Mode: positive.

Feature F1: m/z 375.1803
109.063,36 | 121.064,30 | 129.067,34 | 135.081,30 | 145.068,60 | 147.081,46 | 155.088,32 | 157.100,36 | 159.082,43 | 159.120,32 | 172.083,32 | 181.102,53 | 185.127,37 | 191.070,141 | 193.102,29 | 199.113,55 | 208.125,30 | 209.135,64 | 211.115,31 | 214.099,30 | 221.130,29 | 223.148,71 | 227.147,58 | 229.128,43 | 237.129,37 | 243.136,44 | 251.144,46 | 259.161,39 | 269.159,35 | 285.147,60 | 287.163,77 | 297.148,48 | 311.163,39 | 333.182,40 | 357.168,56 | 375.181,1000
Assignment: The ion is C21H27O6+. Estimated probability 0.92. Eluted at 2.6 min.
Assigned peaks: 375.181 C21H27O6+ (precursor) | 357.168 C21H25O5+ | 311.163 C20H23O3+ | 297.148 C19H21O3+ | 287.163 C18H23O3+ | 285.147 C18H21O3+ | 251.144 C18H19O+ | 243.136 C16H19O2+ | 223.148 C17H19+ | 221.130 C17H17+ | 193.102 C15H13+ | 191.070 C11H11O3+ | 181.102 C14H13+ | 157.100 C12H13+ | 147.081 C10H11O+ | 135.081 C9H11O+ | 121.064 C8H9O+ | 109.063 C7H9O+

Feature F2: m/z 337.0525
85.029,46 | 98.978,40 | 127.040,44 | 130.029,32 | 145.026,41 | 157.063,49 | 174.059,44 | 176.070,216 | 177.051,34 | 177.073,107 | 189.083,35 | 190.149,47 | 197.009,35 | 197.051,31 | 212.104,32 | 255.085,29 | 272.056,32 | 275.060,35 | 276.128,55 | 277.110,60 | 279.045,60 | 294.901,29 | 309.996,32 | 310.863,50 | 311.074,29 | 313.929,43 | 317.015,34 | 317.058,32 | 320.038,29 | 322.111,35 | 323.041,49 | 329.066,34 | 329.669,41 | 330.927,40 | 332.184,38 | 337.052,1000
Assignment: Not annotated. Eluted at 1.4 min.

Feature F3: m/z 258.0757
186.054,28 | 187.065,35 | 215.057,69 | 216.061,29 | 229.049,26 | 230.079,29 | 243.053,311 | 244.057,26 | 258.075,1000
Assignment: Likely formula C14H11NO4 ([M+H]+, ion C14H12NO4+). Estimated probability 0.90. Eluted at 3.7 min.
Assigned peaks: 258.075 C14H12NO4+ (precursor) | 230.079 C13H12NO3+ | 229.049 C13H9O4+ | 186.054 C11H8NO2+

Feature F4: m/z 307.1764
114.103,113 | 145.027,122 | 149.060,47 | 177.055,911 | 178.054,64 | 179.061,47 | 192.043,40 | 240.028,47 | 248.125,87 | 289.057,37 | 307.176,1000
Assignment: Likely formula C15H22N4O3 ([M+H]+, ion C15H23N4O3+). Estimated probability 0.99. Eluted at 1.8 min.
Chance of each structure for C15H22N4O3 [M+H]+: Feruloyl agmatine, COc1cc(C=CC(=O)NCCCCNC(=N)N)ccc1O: 0.43 | none of these: 0.57
Assigned peaks: 307.176 C15H23N4O3+ (precursor) | 177.055 C10H9O3+ | 149.060 C9H9O2+ | 145.027 C9H5O2+

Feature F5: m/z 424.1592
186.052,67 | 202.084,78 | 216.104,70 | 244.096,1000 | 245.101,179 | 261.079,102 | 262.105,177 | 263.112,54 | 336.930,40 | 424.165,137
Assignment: Likely formula C20H25NO9 ([M+H]+, ion C20H26NO9+). Estimated probability 0.90. Eluted at 2.7 min.
Assigned peaks: 263.112 C11H19O7+ | 262.105 C14H16NO4+ | 244.096 C14H14NO3+ | 202.084 C12H12NO2+

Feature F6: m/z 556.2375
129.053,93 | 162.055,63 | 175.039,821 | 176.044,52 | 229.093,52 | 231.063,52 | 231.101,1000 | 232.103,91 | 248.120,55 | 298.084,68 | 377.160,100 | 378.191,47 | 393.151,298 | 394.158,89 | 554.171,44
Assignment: Likely formula C26H34O12 ([M+NH4]+, ion C26H38NO12+). Estimated probability 0.90. Eluted at 2.8 min.
Chance of each structure for C26H34O12 [M+NH4]+: CC(C)=CCc1c(OC2OC(COC3OC(C)C(O)C(O)C3O)C(O)C(O)C2O)ccc2ccc(=O)oc12 (in silico): 0.15 | CC(C)=CCc1cc2ccc(=O)oc2cc1OC1OC(COC2OC(C)C(O)C(O)C2O)C(O)C(O)C1O (in silico): 0.05 | none of these: 0.80
Assigned peaks: 393.151 C20H25O8+ | 378.191 C20H28NO6+ | 377.160 C20H25O7+ | 298.084 C20H12NO2+ | 231.101 C14H15O3+ | 231.063 C13H11O4+ | 229.093 C7H17O8+ | 175.039 C10H7O3+ | 162.055 C9H8NO2+ | 129.053 C6H9O3+

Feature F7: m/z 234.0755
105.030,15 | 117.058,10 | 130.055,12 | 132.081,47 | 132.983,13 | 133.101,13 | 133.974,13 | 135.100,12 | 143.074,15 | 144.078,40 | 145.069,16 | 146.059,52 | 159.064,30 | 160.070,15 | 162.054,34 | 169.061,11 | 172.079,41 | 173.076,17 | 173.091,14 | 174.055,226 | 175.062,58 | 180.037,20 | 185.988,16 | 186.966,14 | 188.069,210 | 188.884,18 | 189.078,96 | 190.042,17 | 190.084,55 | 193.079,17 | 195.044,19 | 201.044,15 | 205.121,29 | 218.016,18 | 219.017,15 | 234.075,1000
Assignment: Likely formula C12H11NO4 ([M+H]+, ion C12H12NO4+). Estimated probability 0.92. Eluted at 1.3 min.
Assigned peaks: 234.075 C12H12NO4+ (precursor) | 190.084 C11H12NO2+ | 188.069 C11H10NO2+ | 174.055 C10H8NO2+ | 162.054 C9H8NO2+ | 146.059 C9H8NO+ | 132.081 C9H10N+

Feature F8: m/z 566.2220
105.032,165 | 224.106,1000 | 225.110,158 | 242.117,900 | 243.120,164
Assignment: The ion is C27H36NO12+. Estimated probability 0.92. Eluted at 2.4 min.
Assigned peaks: 242.117 C15H16NO2+ | 224.106 C15H14NO+ | 105.032 C7H5O+

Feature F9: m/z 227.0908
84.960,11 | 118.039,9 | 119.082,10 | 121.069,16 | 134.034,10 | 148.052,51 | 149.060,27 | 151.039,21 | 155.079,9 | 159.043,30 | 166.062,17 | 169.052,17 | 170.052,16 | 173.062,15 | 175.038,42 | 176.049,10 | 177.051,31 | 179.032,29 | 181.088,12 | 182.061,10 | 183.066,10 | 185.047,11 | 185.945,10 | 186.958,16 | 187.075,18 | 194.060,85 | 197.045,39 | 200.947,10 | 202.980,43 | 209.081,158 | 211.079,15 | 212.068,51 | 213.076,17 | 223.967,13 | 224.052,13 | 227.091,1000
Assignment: The ion is C11H15O5+. Estimated probability 0.99. Eluted at 4.1 min.
Chance of each structure for C11H14O5 [M+H]+: 2,3,4-trimethoxy-6-methylbenzoic acid, COc1cc(C)c(C(=O)O)c(OC)c1OC: 0.04 | 1-(2,3-dihydroxy-4,6-dimethoxyphenyl)propan-1-one, CCC(=O)c1c(OC)cc(OC)c(O)c1O: 0.04 | 1-(2-hydroxy-3,5,6-trimethoxyphenyl)ethanone, COc1cc(OC)c(OC)c(C(C)=O)c1O: 0.03 | none of these: 0.89
Assigned peaks: 227.091 C11H15O5+ (precursor) | 213.076 C10H13O5+ | 209.081 C11H13O4+ | 197.045 C9H9O5+ | 183.066 C9H11O4+ | 179.032 C9H7O4+ | 175.038 C10H7O3+ | 159.043 C10H7O2+ | 151.039 C8H7O3+ | 149.060 C9H9O2+

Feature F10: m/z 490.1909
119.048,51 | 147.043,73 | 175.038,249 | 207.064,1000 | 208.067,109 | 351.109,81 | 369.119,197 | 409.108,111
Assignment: Likely formula C21H28O12 ([M+NH4]+, ion C21H32NO12+). Likely class: Cinnamic acids and derivatives. Estimated probability 0.96. Eluted at 2.8 min.
Chance of each structure for C21H28O12 [M+NH4]+: COc1cc(C=CC(=O)OCC2OC(OC(C)(C)C(=O)O)C(O)C(O)C2O)cc(OC)c1O: 0.43 | none of these: 0.57
Assigned peaks: 409.108 C19H21O10+ | 207.064 C11H11O4+ | 175.038 C10H7O3+ | 147.043 C9H7O2+ | 119.048 C8H7O+

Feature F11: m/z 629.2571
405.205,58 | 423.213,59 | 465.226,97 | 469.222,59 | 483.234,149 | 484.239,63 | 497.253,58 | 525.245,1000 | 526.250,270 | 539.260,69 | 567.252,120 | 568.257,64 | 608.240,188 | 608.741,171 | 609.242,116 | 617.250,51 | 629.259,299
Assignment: Likely formula C31H42O12 ([M+Na]+, ion C31H42NaO12+). Estimated probability 0.92. Eluted at 3.7 min.
Assigned peaks: 629.259 C31H42NaO12+ (precursor) | 567.252 C30H40NaO9+

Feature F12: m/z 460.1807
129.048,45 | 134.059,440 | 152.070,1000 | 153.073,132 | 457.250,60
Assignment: Likely formula C20H29NO11 ([M+H]+, ion C20H30NO11+). Estimated probability 0.93. Eluted at 2.3 min.
Assigned peaks: 152.070 C8H10NO2+ | 134.059 C8H8NO+

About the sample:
Source: Citrus sinensis
Acquired on: maXis 4G
Preparation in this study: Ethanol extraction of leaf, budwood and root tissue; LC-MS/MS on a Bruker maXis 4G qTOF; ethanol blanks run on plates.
Disease rating: 3.5
Genotype: rootstock Swingle
Strain: Valencia scion
Setting: orchard grove
Extract: ethanol
Material: Roots
Data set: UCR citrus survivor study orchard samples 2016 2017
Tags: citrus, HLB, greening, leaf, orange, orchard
